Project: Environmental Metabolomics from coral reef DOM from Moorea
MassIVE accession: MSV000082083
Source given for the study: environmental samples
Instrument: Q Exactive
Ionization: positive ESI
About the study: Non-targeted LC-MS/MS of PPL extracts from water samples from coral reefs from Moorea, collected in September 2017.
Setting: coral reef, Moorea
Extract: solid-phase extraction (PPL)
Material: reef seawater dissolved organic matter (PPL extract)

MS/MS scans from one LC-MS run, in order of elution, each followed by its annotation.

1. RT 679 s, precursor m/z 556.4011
ms2 = [(81.0702, 9.3, "C6H9+"), (82.0655, 4.9, "C5H8N+"), (95.0855, 7.6, "C7H11+"), (100.0758, 23.8, "C5H10NO+"), (105.0699, 4.8, "C8H9+"), (107.0859, 4.1, "C8H11+"), (109.1013, 24.2, "C8H13+"), (115.0755, 39.5, "C6H11O2+"), (121.1013, 2.9), (123.1166, 5.3, "C9H15+"), (131.0859, 2.4), (132.1021, 40.5, "C6H14NO2+"), (133.1008, 2.3), (135.1168, 2.9), (137.1326, 13.2, "C10H17+"), (145.1012, 3.8), (147.1166, 3.2), (159.1171, 3.1), (173.1322, 2.1), (196.9962, 3.8), (257.1902, 4.0), (299.2009, 3.1), (337.2882, 2.5), (365.2845, 18.8, "C26H37O+"), (424.3218, 14.7, "C28H42NO2+"), (464.3522, 9.1, "C31H46NO2+ (C3H8O3 lost)"), (478.3698, 9.5, "C32H48NO2+ (C2H6O3 lost)"), (506.3634, 100.0, "C33H48NO3+ (CH6O2 lost)"), (538.3892, 15.0, "C34H52NO4+ (H2O lost)"), (556.4055, 2.4, "precursor")]
ID: Ion formula C34H54NO5+; adduct and structure open. Confidence 0.99.

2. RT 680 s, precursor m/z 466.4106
ms2 = [(83.0857, 2.6), (85.1014, 17.1, "C6H13+"), (89.0598, 100.0), (93.0699, 2.2), (97.1014, 3.0), (107.0853, 2.5), (109.1010, 3.1), (111.1170, 4.2, "C8H15+"), (117.0548, 9.6, "C5H9O3+"), (117.0916, 3.2), (119.0859, 2.6), (133.0861, 73.4), (135.1176, 2.5), (151.0957, 2.6), (177.1122, 16.3), (195.1228, 2.6), (221.1382, 2.4), (239.1489, 35.6, "C10H23O6+"), (285.2803, 4.2), (329.3073, 2.0), (435.3683, 51.2, "C24H51O6+ (CH5N lost)"), (447.3461, 4.6), (449.3798, 2.5), (466.4052, 19.0)]
ID: C25H56NO6+; most likely C25H52O6 as [M+NH4]+. No structure assigned. Confidence 0.95.
Chance of each structure for C25H52O6 [M+NH4]+: 0.46 CCCCCCCCCCCCCCCOCCOCCOCCOCCOCCO; 0.54 other

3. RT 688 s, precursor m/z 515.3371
ms2 = [(85.0649, 8.4, "C5H9O+"), (93.0699, 4.7, "C7H9+"), (95.0493, 3.9), (95.0857, 9.8, "C7H11+"), (105.0700, 4.8, "C8H9+"), (107.0856, 8.3, "C8H11+"), (109.0649, 20.3, "C7H9O+"), (109.1015, 7.6, "C8H13+"), (115.0756, 3.9), (119.0858, 13.7, "C9H11+"), (121.1015, 13.5, "C9H13+"), (123.0808, 9.8, "C8H11O+"), (131.0859, 4.8), (133.1014, 3.4), (137.0599, 4.5, "C8H9O2+"), (143.0856, 10.8, "C11H11+"), (145.1014, 30.0), (147.0807, 3.3), (157.1016, 22.9, "C12H13+"), (159.1174, 11.5, "C12H15+"), (161.1331, 12.8, "C12H17+"), (165.1278, 44.8, "C11H17O+"), (171.1175, 13.5, "C13H15+"), (179.1434, 100.0, "C12H19O+"), (181.1015, 4.6, "C14H13+"), (195.1171, 3.6), (197.1330, 14.6, "C15H17+"), (199.1116, 3.3), (199.1483, 20.5, "C15H19+"), (207.1381, 59.8, "C13H19O2+"), (213.1636, 15.2, "C16H21+"), (223.1490, 11.2, "C17H19+"), (241.1578, 14.5), (259.1696, 4.6, "C17H23O2+"), (273.1856, 11.3, "C18H25O2+"), (515.3364, 20.5, "precursor")]
ID: Ion formula C31H47O6+; adduct and structure open. Confidence 0.99.

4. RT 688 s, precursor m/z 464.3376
ms2 = [(81.0700, 6.4, "C6H9+"), (83.0854, 3.7), (95.0858, 7.2, "C7H11+"), (97.0650, 13.5, "C6H9O+"), (97.1016, 6.8, "C7H13+"), (99.0805, 4.7, "C6H11O+"), (105.0700, 5.5, "C8H9+"), (107.0857, 6.2, "C8H11+"), (109.1017, 6.9, "C8H13+"), (121.1013, 5.6, "C9H13+"), (123.0813, 4.1, "C8H11O+"), (125.0962, 28.5, "C8H13O+"), (133.1018, 4.9, "C10H13+"), (145.1022, 4.9), (147.1160, 6.3, "C11H15+"), (151.0756, 6.5, "C9H11O2+"), (157.1228, 4.9, "C9H17O2+"), (165.0909, 6.6, "C10H13O2+"), (165.1277, 3.7), (173.1333, 5.3, "C13H17+"), (183.1013, 5.1, "C10H15O3+"), (195.1186, 4.7), (197.1314, 4.5), (209.1337, 3.3), (253.1954, 3.9), (257.1539, 4.3), (259.1712, 4.5), (287.2018, 6.0, "C19H27O2+"), (299.2038, 3.7), (309.1830, 3.7), (365.2478, 20.6, "C25H33O2+ (C2H13NO3 lost)"), (383.2589, 100.0, "C25H35O3+ (C2H11NO2 lost)"), (415.2835, 53.8, "C26H39O4+ (CH7NO lost)")]
ID: C27H46NO5+; most likely C27H42O5 as [M+NH4]+. No structure assigned. Confidence 0.94.

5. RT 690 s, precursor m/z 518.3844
ms2 = [(81.0701, 31.4, "C6H9+"), (83.0858, 8.1, "C6H11+"), (91.0544, 2.2), (93.0699, 3.5), (95.0856, 25.5, "C7H11+"), (97.1014, 7.9, "C7H13+"), (105.0700, 13.0, "C8H9+"), (107.0855, 11.0, "C8H11+"), (109.1013, 30.8, "C8H13+"), (119.0859, 6.8, "C9H11+"), (121.1012, 10.5, "C9H13+"), (123.1168, 11.3, "C9H15+"), (131.0859, 3.1), (133.1015, 7.1, "C10H13+"), (135.1172, 6.1, "C10H15+"), (137.1322, 14.2, "C10H17+"), (145.1014, 2.7), (147.1172, 3.4), (157.1014, 3.8), (159.1170, 3.0), (161.1330, 2.4), (163.1494, 2.6), (185.1326, 2.3), (191.1067, 2.1), (199.1482, 2.2), (201.1647, 2.1), (245.1540, 2.7), (257.1536, 2.1), (271.1695, 6.4, "C18H23O2+"), (299.1669, 2.6), (299.2005, 3.2), (317.1748, 6.7, "C19H25O4+"), (331.1904, 16.8, "C20H27O4+"), (447.3457, 2.2), (469.3339, 3.8), (501.3584, 100.0, "C31H49O5+ (NH3 lost)")]
ID: C31H52NO5+; most likely C31H48O5 as [M+NH4]+. No structure assigned. Confidence 0.98.

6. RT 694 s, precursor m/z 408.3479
ms2 = [(84.0809, 6.6, "C5H10N+"), (85.0649, 3.4), (112.0758, 90.4, "C6H10NO+"), (126.0914, 15.5, "C7H12NO+"), (144.1020, 100.0, "C7H14NO2+")]
ID: Ion formula C25H46NO3+; adduct and structure open. Confidence 0.93.

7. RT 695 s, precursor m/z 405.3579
ms2 = [(83.0858, 2.5), (85.1013, 14.5, "C6H13+"), (89.0598, 100.0), (97.1013, 4.2, "C7H13+"), (107.0703, 4.8, "C4H11O3+"), (111.1168, 2.1), (133.0860, 38.2), (151.0967, 6.3, "C6H15O4+"), (177.1124, 5.9), (195.1229, 21.0, "C8H19O5+"), (405.3590, 5.4, "precursor")]
ID: Ion formula C23H49O5+; adduct and structure open. Class: Organooxygen compounds. Confidence 1.00.

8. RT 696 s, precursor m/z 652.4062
ms2 = [(81.0702, 23.3, "C6H9+"), (83.0492, 15.7, "C5H7O+"), (93.0700, 16.5, "C7H9+"), (95.0857, 16.0, "C7H11+"), (105.0700, 24.3, "C8H9+"), (107.0857, 14.3, "C8H11+"), (109.1013, 67.5, "C8H13+"), (119.0858, 17.9, "C9H11+"), (129.0185, 12.0, "C5H5O4+"), (131.0858, 20.1), (143.0859, 25.5, "C11H11+"), (145.1013, 30.8), (147.1171, 18.4, "C11H15+"), (155.0859, 26.3, "C12H11+"), (157.1012, 25.6, "C12H13+"), (159.1171, 16.5, "C12H15+"), (169.1015, 28.9, "C13H13+"), (171.1171, 52.0, "C13H15+"), (173.1328, 19.8, "C13H17+"), (183.1170, 28.3, "C14H15+"), (185.0811, 13.3, "C9H13O4+"), (185.1331, 18.3, "C14H17+"), (187.1492, 12.7, "C14H19+"), (195.1176, 12.0, "C15H15+"), (197.1327, 71.9, "C15H17+"), (211.1482, 22.3, "C16H19+"), (215.1436, 24.3, "C15H19O+"), (217.1229, 26.1, "C14H17O2+"), (223.1482, 11.8, "C17H19+"), (225.1281, 16.7, "C16H17O+"), (238.1719, 15.9, "C18H22+•"), (243.1386, 20.4, "C16H19O2+"), (253.1952, 100.0, "C19H25+"), (271.2051, 29.6, "C19H27O+"), (281.1904, 33.3, "C20H25O+"), (299.2007, 69.8, "C20H27O2+")]
ID: C35H58NO10+; most likely C35H54O10 as [M+NH4]+. No structure assigned. Confidence 0.97.

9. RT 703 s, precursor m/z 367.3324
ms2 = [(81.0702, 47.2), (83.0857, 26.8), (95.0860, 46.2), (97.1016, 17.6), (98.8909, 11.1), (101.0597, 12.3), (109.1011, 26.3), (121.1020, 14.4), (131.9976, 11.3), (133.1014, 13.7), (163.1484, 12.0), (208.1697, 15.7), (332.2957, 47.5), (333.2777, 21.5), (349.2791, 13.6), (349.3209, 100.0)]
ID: Not annotated.

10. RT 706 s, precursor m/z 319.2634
ms2 = [(81.0702, 8.2, "C6H9+"), (83.0494, 93.3, "C5H7O+"), (83.0856, 4.0), (93.0701, 4.7, "C7H9+"), (95.0856, 16.2, "C7H11+"), (105.0701, 6.7, "C8H9+"), (107.0857, 10.0, "C8H11+"), (109.1013, 41.3, "C8H13+"), (119.0858, 13.6, "C9H11+"), (121.1015, 5.0, "C9H13+"), (123.1169, 3.6), (125.0960, 3.5), (129.0184, 34.5), (131.0855, 3.7), (133.1014, 10.6, "C10H13+"), (135.1168, 8.3, "C10H15+"), (143.0340, 7.9), (145.1014, 4.6), (147.1169, 8.5, "C11H15+"), (149.1328, 3.6), (157.1020, 3.8), (159.1170, 4.5, "C12H15+"), (161.1330, 5.7, "C12H17+"), (185.0813, 17.0), (187.1487, 14.7, "C14H19+"), (189.1640, 100.0, "C14H21+"), (213.1643, 8.0), (219.1752, 5.2, "C15H23O+"), (221.1906, 4.4, "C15H25O+ (C6H10O lost)"), (269.2263, 18.7, "C20H29+ (CH6O2 lost)"), (287.2365, 17.0, "C20H31O+ (CH4O lost)"), (301.2520, 8.0, "C21H33O+ (H2O lost)"), (319.2636, 14.6, "precursor")]
ID: Ion formula C21H35O2+; adduct and structure open. Class: Prenol lipids. Confidence 0.98.

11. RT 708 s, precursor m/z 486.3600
ms2 = [(81.0701, 15.2, "C6H9+"), (83.0859, 2.8), (93.0702, 2.8), (95.0856, 15.2, "C7H11+"), (97.1015, 3.0), (105.0697, 4.8, "C8H9+"), (107.0855, 5.6, "C8H11+"), (109.1012, 27.6, "C8H13+"), (119.0859, 2.5), (123.1168, 6.7, "C9H15+"), (133.1017, 2.8), (135.1171, 3.4), (137.1326, 22.2, "C10H17+"), (145.1016, 3.0), (147.1174, 2.6), (149.1330, 2.3), (159.1174, 2.9), (161.1329, 2.7), (163.1483, 2.5), (205.1223, 3.1), (409.3099, 5.5, "C28H41O2+ (C2H7NO2 lost)"), (454.3640, 5.8), (469.3318, 100.0, "C30H45O4+ (NH3 lost)")]
ID: C30H48NO4+; most likely C30H44O4 as [M+NH4]+. No structure assigned. Confidence 0.98.

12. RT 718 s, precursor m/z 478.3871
ms2 = [(93.0699, 6.8, "C7H9+"), (95.0858, 1.3), (107.0859, 1.2), (133.1013, 6.2, "C10H13+"), (137.0965, 1.0), (151.1120, 6.1, "C10H15O+"), (168.1382, 1.5), (182.1548, 2.3, "C11H20NO+"), (214.1810, 5.5, "C12H24NO2+"), (235.2628, 0.9), (262.1921, 1.0), (284.8164, 1.0), (311.2943, 43.3, "C20H39O2+"), (446.3564, 1.5), (449.3239, 0.9), (478.3864, 100.0, "precursor")]
ID: Ion formula C27H53NNaO4+; adduct and structure open. Another ion of the same compound would help confirm this. Confidence 0.93.

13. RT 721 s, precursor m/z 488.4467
ms2 = [(81.0701, 4.7, "C6H9+"), (91.0542, 18.9, "C7H7+"), (93.0700, 29.7, "C7H9+"), (95.0856, 4.5, "C7H11+"), (107.0860, 3.3), (109.1016, 4.4, "C8H13+"), (110.0966, 4.4, "C7H12N+"), (119.0857, 69.0, "C9H11+"), (121.1014, 5.2, "C9H13+"), (125.0967, 2.2), (133.1013, 2.4), (136.1122, 100.0, "C9H14N+"), (138.1274, 2.4), (145.1019, 3.3), (151.1119, 22.2, "C10H15O+"), (165.1274, 2.3), (168.1384, 43.5, "C10H18NO+"), (207.1382, 10.3, "C13H19O2+"), (410.7474, 2.7), (456.4246, 2.7)]
ID: Tentative composition C32H58NO2+. Confidence 0.69.

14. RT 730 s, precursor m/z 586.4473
ms2 = [(81.0701, 5.7, "C6H9+"), (105.0701, 5.9, "C8H9+"), (107.0856, 7.2, "C8H11+"), (115.0754, 11.0, "C6H11O2+"), (119.0856, 6.0, "C9H11+"), (131.0857, 22.0), (143.0858, 30.4, "C11H11+"), (145.1017, 6.9), (147.0807, 15.1, "C10H11O+"), (157.1018, 9.4, "C12H13+"), (159.0803, 16.3, "C11H11O+"), (167.0858, 5.3, "C13H11+"), (169.1015, 5.9, "C13H13+"), (171.0805, 5.4, "C12H11O+"), (173.0964, 5.4, "C12H13O+"), (181.1016, 7.8, "C14H13+"), (183.1170, 9.8, "C14H15+"), (185.0969, 6.2, "C13H13O+"), (185.1325, 15.9, "C14H17+"), (195.1169, 27.7, "C15H15+"), (199.1485, 11.9, "C15H19+"), (199.1691, 7.7, "C12H23O2+"), (209.1329, 50.2, "C16H17+"), (213.1274, 15.8, "C15H17O+"), (227.1434, 100.0, "C16H19O+"), (237.1276, 20.9, "C17H17O+"), (245.1536, 10.6, "C16H21O2+"), (255.1380, 75.9, "C17H19O2+"), (259.1687, 8.9, "C17H23O2+"), (269.1530, 13.0, "C18H21O2+"), (273.1483, 16.6, "C17H21O3+"), (287.1642, 49.1, "C18H23O3+"), (305.1741, 14.3, "C18H25O4+"), (322.2005, 6.1), (518.4180, 6.3), (586.4506, 14.9, "precursor")]
ID: Tentative composition C36H60NO5+. Confidence 0.64.
